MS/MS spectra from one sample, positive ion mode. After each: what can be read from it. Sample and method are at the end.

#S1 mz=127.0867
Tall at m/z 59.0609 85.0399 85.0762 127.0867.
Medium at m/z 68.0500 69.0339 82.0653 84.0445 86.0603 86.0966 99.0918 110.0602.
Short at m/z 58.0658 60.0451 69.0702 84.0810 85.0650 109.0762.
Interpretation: Likely formula C6H10N2O ([M+H]+, ion C6H11N2O+). Eluted at 349 s.
Peak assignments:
58.0658: C3H8N+
59.0609: C2H7N2+
60.0451: C2H6NO+
68.0500: C4H6N+
69.0339: C4H5O+
69.0702: C5H9+
82.0653: C5H8N+
84.0445: C4H6NO+
84.0810: C5H10N+
85.0399: C3H5N2O+
85.0650: C5H9O+
85.0762: C4H9N2+
86.0603: C4H8NO+
99.0918: C5H11N2+
109.0762: C6H9N2+
110.0602: C6H8NO+
127.0867: C6H11N2O+ precursor
Structure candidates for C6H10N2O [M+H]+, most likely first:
0.27 2,4-dimethyl-4,5-dihydro-1H-pyrimidin-6-one, CC1=NC(C)CC(=O)N1
0.06 2-methyl-1,4,5,6-tetrahydro-1,3-diazepin-7-one, CC1=NCCCC(=O)N1
0.67 other

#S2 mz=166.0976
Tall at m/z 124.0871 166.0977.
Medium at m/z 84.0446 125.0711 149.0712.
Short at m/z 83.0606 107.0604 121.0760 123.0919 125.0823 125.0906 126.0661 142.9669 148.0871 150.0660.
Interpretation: Ion formula C8H12N3O+; adduct and structure open. Eluted at 363 s.
Peak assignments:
83.0606: C4H7N2+
84.0446: C4H6NO+
124.0871: C6H10N3+
125.0711: C6H9N2O+
148.0871: C8H10N3+
149.0712: C8H9N2O+
166.0977: C8H12N3O+ precursor

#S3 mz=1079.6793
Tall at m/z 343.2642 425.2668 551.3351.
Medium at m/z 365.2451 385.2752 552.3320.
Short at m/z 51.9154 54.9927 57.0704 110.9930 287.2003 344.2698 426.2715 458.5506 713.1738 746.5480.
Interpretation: Unknown. Eluted at 335 s.

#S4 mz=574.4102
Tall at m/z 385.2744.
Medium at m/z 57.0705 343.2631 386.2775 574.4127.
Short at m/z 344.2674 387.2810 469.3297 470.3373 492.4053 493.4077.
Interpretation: Not annotated. Eluted at 334 s.

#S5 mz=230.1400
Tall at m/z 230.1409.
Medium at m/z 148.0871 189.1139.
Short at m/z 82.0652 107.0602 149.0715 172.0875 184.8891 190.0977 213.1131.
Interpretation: Ion formula C12H16N5+; adduct and structure open. Eluted at 349 s.
Peak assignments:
107.0602: C6H7N2+
148.0871: C8H10N3+
172.0875: C10H10N3+
189.1139: C10H13N4+
213.1131: C12H13N4+
230.1409: C12H16N5+ precursor

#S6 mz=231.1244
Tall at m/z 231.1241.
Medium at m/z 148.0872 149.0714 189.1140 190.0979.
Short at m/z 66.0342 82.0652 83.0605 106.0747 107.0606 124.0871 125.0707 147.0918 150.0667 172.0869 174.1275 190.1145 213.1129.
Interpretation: Ion formula C12H15N4O+; adduct and structure open. Eluted at 348 s.
Peak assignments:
66.0342: C4H4N+
82.0652: C5H8N+
83.0605: C4H7N2+
107.0606: C6H7N2+
124.0871: C6H10N3+
125.0707: C6H9N2O+
147.0918: C9H11N2+
148.0872: C8H10N3+
149.0714: C8H9N2O+
150.0667: C7H8N3O+
172.0869: C10H10N3+
189.1140: C10H13N4+
190.0979: C10H12N3O+
213.1129: C12H13N4+
231.1241: C12H15N4O+ precursor

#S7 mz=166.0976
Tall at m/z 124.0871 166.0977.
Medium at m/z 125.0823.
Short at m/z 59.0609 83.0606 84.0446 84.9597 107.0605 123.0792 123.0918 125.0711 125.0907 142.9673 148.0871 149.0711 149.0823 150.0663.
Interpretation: Likely formula C8H11N3O ([M+H]+, ion C8H12N3O+). Eluted at 330 s.
Peak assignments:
83.0606: C4H7N2+
84.0446: C4H6NO+
107.0605: C6H7N2+
124.0871: C6H10N3+
125.0711: C6H9N2O+
148.0871: C8H10N3+
149.0711: C8H9N2O+
166.0977: C8H12N3O+ precursor
Structure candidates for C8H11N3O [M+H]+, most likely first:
0.09 N-(2,5-dimethylpyrimidin-4-yl)acetamide, CC(=O)Nc1nc(C)ncc1C (in silico)
0.04 CC(=O)Nc1cnc(C)nc1C (in silico)
0.04 CC(=O)Nc1nc(C)cnc1C (in silico)
0.83 other

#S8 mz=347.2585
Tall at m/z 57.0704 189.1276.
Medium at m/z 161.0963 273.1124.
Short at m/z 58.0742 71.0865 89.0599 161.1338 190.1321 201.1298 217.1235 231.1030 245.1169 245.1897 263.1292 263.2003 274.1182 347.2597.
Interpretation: Ion formula C22H35O3+; adduct and structure open. Eluted at 326 s.
Peak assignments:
57.0704: C4H9+
161.0963: C11H13O+
189.1276: C13H17O+
245.1897: C17H25O+
263.2003: C17H27O2+
347.2597: C22H35O3+ precursor

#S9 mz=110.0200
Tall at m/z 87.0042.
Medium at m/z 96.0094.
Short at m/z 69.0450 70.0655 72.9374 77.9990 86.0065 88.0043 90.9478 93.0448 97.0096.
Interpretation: Unknown. Eluted at 342 s.

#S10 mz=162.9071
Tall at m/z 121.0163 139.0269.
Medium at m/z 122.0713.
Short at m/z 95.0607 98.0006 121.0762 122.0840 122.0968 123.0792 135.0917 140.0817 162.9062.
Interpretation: Unassigned. Eluted at 351 s.

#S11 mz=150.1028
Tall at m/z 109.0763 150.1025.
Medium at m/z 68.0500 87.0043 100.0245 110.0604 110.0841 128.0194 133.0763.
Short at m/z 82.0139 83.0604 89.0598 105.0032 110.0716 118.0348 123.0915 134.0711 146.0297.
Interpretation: Ion formula C8H12N3+; adduct and structure open. Eluted at 353 s.
Peak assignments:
68.0500: C4H6N+
83.0604: C4H7N2+
109.0763: C6H9N2+
110.0716: C5H8N3+
123.0915: C7H11N2+
133.0763: C8H9N2+
134.0711: C7H8N3+
150.1025: C8H12N3+ precursor

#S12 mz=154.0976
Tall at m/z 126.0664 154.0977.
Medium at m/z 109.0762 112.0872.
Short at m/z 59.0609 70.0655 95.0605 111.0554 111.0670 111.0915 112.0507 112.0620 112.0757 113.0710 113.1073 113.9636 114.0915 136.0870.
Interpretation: Ion formula C7H12N3O+; adduct and structure open. Eluted at 358 s.
Peak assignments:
59.0609: C2H7N2+
70.0655: C4H8N+
95.0605: C5H7N2+
109.0762: C6H9N2+
112.0507: C4H6N3O+
112.0757: C6H10NO+
112.0872: C5H10N3+
113.0710: C5H9N2O+
126.0664: C5H8N3O+
136.0870: C7H10N3+
154.0977: C7H12N3O+ precursor

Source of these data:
Source given for the study: environmental samples
Acquired on: Q Exactive
Preparation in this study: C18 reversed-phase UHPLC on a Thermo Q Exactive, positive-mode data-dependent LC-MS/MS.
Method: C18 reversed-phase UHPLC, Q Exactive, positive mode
Study: EMP 500 Metabolomics
Tags: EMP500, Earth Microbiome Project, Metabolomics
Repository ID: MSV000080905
